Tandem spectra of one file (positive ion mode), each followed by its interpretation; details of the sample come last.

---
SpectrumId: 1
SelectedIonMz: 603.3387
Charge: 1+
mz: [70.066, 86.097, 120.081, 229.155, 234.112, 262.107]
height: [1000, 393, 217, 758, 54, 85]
assignment: ["C4H8N+", "C5H12N+", "C8H10N+", "C11H21N2O3+", "C13H16NO3+", "C14H16NO4+"]
ID: Ion formula C31H47N4O8+; adduct and structure open. Likely class: Polypeptides. Eluted at 247 s.

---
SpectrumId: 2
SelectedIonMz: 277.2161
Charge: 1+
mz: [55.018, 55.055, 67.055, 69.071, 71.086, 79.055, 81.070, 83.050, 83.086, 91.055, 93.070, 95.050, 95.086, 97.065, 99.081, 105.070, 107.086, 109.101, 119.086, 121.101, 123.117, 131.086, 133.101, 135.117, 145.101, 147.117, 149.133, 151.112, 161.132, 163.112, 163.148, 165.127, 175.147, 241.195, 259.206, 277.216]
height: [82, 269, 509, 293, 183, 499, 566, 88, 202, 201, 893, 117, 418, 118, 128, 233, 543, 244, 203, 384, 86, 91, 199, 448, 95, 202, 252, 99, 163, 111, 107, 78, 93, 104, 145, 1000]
assignment: ["C3H3O+", "C4H7+", "C5H7+", "C5H9+", "C5H11+", "C6H7+ (C12H22O2 lost)", "C6H9+ (C12H20O2 lost)", "C5H7O+ (C13H22O lost)", "C6H11+ (C12H18O2 lost)", "C7H7+ (C11H22O2 lost)", "C7H9+ (C11H20O2 lost)", "C6H7O+ (C12H22O lost)", "C7H11+ (C11H18O2 lost)", "C6H9O+ (C12H20O lost)", "C6H11O+ (C12H18O lost)", "C8H9+ (C10H20O2 lost)", "C8H11+ (C10H18O2 lost)", "C8H13+ (C10H16O2 lost)", "C9H11+ (C9H18O2 lost)", "C9H13+ (C9H16O2 lost)", "C9H15+ (C9H14O2 lost)", "C10H11+ (C8H18O2 lost)", "C10H13+ (C8H16O2 lost)", "C10H15+ (C8H14O2 lost)", "C11H13+ (C7H16O2 lost)", "C11H15+ (C7H14O2 lost)", "C11H17+ (C7H12O2 lost)", "C10H15O+ (C8H14O lost)", "C12H17+ (C6H12O2 lost)", "C11H15O+ (C7H14O lost)", "C12H19+ (C6H10O2 lost)", "C11H17O+ (C7H12O lost)", null, "C18H25+ (2 H2O lost)", "C18H27O+ (H2O lost)", "C18H29O2+ (precursor)"]
ID: Ion formula C18H29O2+; adduct and structure open. Eluted at 248 s.

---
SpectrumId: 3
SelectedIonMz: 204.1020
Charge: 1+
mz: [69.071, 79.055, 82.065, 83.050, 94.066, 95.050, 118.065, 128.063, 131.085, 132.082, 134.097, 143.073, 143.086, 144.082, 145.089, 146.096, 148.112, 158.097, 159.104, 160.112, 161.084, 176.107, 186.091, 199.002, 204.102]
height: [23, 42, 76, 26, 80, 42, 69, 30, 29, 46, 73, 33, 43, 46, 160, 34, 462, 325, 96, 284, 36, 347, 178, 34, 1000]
assignment: ["C5H9+ (C7H5NO2 lost)", "C6H7+ (C6H7NO2 lost)", "C5H8N+ (C7H6O2 lost)", "C5H7O+ (C7H7NO lost)", "C6H8N+ (C6H6O2 lost)", "C6H7O+ (C6H7NO lost)", "C8H8N+ (C4H6O2 lost)", null, "C10H11+ (C2H3NO2 lost)", "C9H10N+ (C3H4O2 lost)", "C9H12N+ (C3H2O2 lost)", null, "C11H11+ (CH3NO2 lost)", "C10H10N+ (C2H4O2 lost)", "C10H11N+•", "C10H12N+ (C2H2O2 lost)", "C10H14N+ (C2O2 lost)", "C11H12N+ (CH2O2 lost)", "C11H13N+•", "C11H14N+ (CO2 lost)", null, "C11H14NO+ (CO lost)", "C12H12NO+ (H2O lost)", null, "C12H14NO2+ (precursor)"]
ID: Ion formula C12H14NO2+; adduct and structure open. Possibly formed in the source. Eluted at 248 s.

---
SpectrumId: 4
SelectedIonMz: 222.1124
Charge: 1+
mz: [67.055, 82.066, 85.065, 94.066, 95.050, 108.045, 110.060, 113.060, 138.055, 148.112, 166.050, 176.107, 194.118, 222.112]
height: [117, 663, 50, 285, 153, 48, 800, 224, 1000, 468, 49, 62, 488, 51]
assignment: ["C5H7+ (C7H9NO3 lost)", "C5H8N+ (C7H8O3 lost)", "C5H9O+ (C7H7NO2 lost)", "C6H8N+ (C6H8O3 lost)", "C6H7O+ (C6H9NO2 lost)", "C6H6NO+ (C6H10O2 lost)", "C6H8NO+ (C6H8O2 lost)", "C6H9O2+ (C6H7NO lost)", "C7H8NO2+ (C5H8O lost)", "C10H14N+ (C2H2O3 lost)", "C8H8NO3+ (C4H8 lost)", "C11H14NO+ (CH2O2 lost)", "C11H16NO2+ (CO lost)", "C12H16NO3+ (precursor)"]
ID: Likely formula C12H15NO3 ([M+H]+, ion C12H16NO3+). Eluted at 249 s.
Chance of each structure for C12H15NO3 [M+H]+: CCC(C)C1C(=O)OCc2ccc(C=O)n21 0.24; Cc1ccc(C=O)n1C1C(=O)OC(C)C1C (in silico) 0.03; something else 0.73

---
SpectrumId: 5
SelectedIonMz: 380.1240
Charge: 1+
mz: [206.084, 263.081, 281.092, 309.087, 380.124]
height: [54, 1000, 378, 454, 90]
assignment: [null, "C16H11N2O2+ (C4H7NO3 lost)", "C16H13N2O3+ (C4H5NO2 lost)", null, "C20H18N3O5+ (precursor)"]
ID: Likely formula C20H17N3O5 ([M+H]+, ion C20H18N3O5+). Eluted at 250 s.
Chance of each structure for C20H17N3O5 [M+H]+: CC(NC(=O)c1cc2c([nH]c3ccccc32)c(-c2ccc(CO)o2)n1)C(=O)O (in silico) 0.20; something else 0.80

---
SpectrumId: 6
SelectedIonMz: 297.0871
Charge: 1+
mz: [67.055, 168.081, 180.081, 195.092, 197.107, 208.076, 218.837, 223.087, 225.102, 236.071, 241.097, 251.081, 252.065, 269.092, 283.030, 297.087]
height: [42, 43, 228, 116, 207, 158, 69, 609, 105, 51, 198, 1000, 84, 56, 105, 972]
assignment: ["C5H7+", "C12H10N+ (C4H3NO4 lost)", "C13H10N+ (C3H3NO4 lost)", "C13H11N2+ (C3H2O4 lost)", "C13H13N2+ (C3O4 lost)", "C14H10NO+ (C2H3NO3 lost)", null, "C14H11N2O+ (C2H2O3 lost)", "C14H13N2O+ (C2O3 lost)", "C15H10NO2+ (CH3NO2 lost)", "C14H13N2O2+ (C2O2 lost)", "C15H11N2O2+ (CH2O2 lost)", null, null, null, "C16H13N2O4+ (precursor)"]
ID: Ion formula C16H13N2O4+; adduct and structure open. Eluted at 250 s.

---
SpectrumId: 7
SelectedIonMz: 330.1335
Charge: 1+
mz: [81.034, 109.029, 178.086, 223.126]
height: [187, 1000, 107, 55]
assignment: ["C5H5O+", "C6H5O2+", "C10H12NO2+ (C8H8O3 lost)", null]
ID: Likely formula C18H19NO5 ([M+H]+, ion C18H20NO5+). Eluted at 253 s.

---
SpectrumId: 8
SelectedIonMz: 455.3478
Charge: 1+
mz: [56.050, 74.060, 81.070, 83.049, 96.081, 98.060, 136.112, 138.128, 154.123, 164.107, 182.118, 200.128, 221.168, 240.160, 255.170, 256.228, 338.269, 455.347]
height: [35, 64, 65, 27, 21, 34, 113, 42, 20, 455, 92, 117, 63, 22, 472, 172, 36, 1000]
assignment: ["C3H6N+", "C3H8NO+", "C6H9+", "C5H7O+", "C6H10N+", "C5H8NO+", "C9H14N+", "C9H16N+", "C9H16NO+", "C10H14NO+", "C10H16NO2+", "C10H18NO3+", null, "C13H22NO3+", "C13H23N2O3+", "C15H30NO2+ (C10H17NO3 lost)", null, "C25H47N2O5+ (precursor)"]
ID: Ion formula C25H47N2O5+; adduct and structure open. Eluted at 253 s.

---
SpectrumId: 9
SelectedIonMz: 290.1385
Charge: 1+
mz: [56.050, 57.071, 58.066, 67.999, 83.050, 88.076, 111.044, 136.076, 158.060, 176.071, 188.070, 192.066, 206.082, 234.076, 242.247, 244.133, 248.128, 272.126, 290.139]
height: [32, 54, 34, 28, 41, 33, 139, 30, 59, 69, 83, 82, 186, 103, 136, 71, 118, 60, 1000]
assignment: ["C3H6N+", "C4H9+", "C3H8N+", null, "C5H7O+", "C4H10NO+", "C6H7O2+ (C10H13NO2 lost)", "C8H10NO+ (C8H10O3 lost)", "C10H8NO+ (C6H12O3 lost)", "C10H10NO2+ (C6H10O2 lost)", "C11H10NO2+ (C5H10O2 lost)", "C10H10NO3+ (C6H10O lost)", "C11H12NO3+ (C5H8O lost)", "C12H12NO4+ (C4H8 lost)", null, "C15H18NO2+ (CH2O2 lost)", "C14H18NO3+ (C2H2O lost)", null, "C16H20NO4+ (precursor)"]
ID: Ion formula C16H20NO4+; adduct and structure open. Eluted at 254 s.

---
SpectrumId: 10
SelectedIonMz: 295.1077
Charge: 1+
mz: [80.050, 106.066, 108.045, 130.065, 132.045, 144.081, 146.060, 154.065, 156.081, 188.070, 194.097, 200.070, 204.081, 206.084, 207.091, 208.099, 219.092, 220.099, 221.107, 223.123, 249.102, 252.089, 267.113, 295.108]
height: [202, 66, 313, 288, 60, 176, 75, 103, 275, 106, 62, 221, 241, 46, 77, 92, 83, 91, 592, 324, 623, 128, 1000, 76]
assignment: ["C5H6N+", "C7H8N+ (C10H7NO3 lost)", "C6H6NO+ (C11H9NO2 lost)", "C9H8N+ (C8H7NO3 lost)", "C8H6NO+ (C9H9NO2 lost)", "C10H10N+ (C7H5NO3 lost)", "C9H8NO+ (C8H7NO2 lost)", "C11H8N+ (C6H7NO3 lost)", "C11H10N+ (C6H5NO3 lost)", "C11H10NO2+ (C6H5NO lost)", "C14H12N+ (C3H3NO3 lost)", "C12H10NO2+ (C5H5NO lost)", "C15H10N+ (C2H5NO3 lost)", null, "C14H11N2+ (C3H4O3 lost)", null, "C15H11N2+ (C2H4O3 lost)", null, "C15H13N2+ (C2H2O3 lost)", "C15H15N2+ (C2O3 lost)", "C16H13N2O+ (CH2O2 lost)", "C15H12N2O2+•", "C16H15N2O2+ (CO lost)", "C17H15N2O3+ (precursor)"]
ID: Likely formula C17H14N2O3 ([M+H]+, ion C17H15N2O3+). Eluted at 255 s.
Chance of each structure for C17H14N2O3 [M+H]+: O=Cc1ccc2n1C(Cc1c[nH]c3ccccc13)C(=O)OC2 0.10; O=Cc1ccc2n1C(C(=O)O)Cc1c([nH]c3ccccc13)C2 (in silico) 0.04; something else 0.86

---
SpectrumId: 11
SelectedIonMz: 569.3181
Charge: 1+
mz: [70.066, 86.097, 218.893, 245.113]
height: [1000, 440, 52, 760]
assignment: ["C4H8N+", "C5H12N+", null, "C10H17N2O5+"]
ID: Ion formula C27H45N4O9+; adduct and structure open. Eluted at 255 s.

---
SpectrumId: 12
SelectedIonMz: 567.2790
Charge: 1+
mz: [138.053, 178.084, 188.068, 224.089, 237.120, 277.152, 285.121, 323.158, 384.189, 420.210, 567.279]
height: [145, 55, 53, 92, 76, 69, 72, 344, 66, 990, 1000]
assignment: ["C5H9NNaO2+", "C8H13NNaO2+", "C9H11NNaO2+", "C9H15NNaO4+", "C7H17N4O5+", "C13H22N2NaO3+", "C14H18N2NaO3+", null, null, "C19H31N3NaO6+ (C9H9NO lost)", "C28H40N4NaO7+ (precursor)"]
ID: Likely formula C28H40N4O7 ([M+Na]+, ion C28H40N4NaO7+). Likely class: Carboxylic acids and derivatives. Eluted at 257 s.

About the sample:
Organisms in the study include: Botrytis cinerea, Bacillus subtilis
Acquired on: Q Exactive HF
Method: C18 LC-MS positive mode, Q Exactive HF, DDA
Data set: Botrytis-Bacillus - Interaction
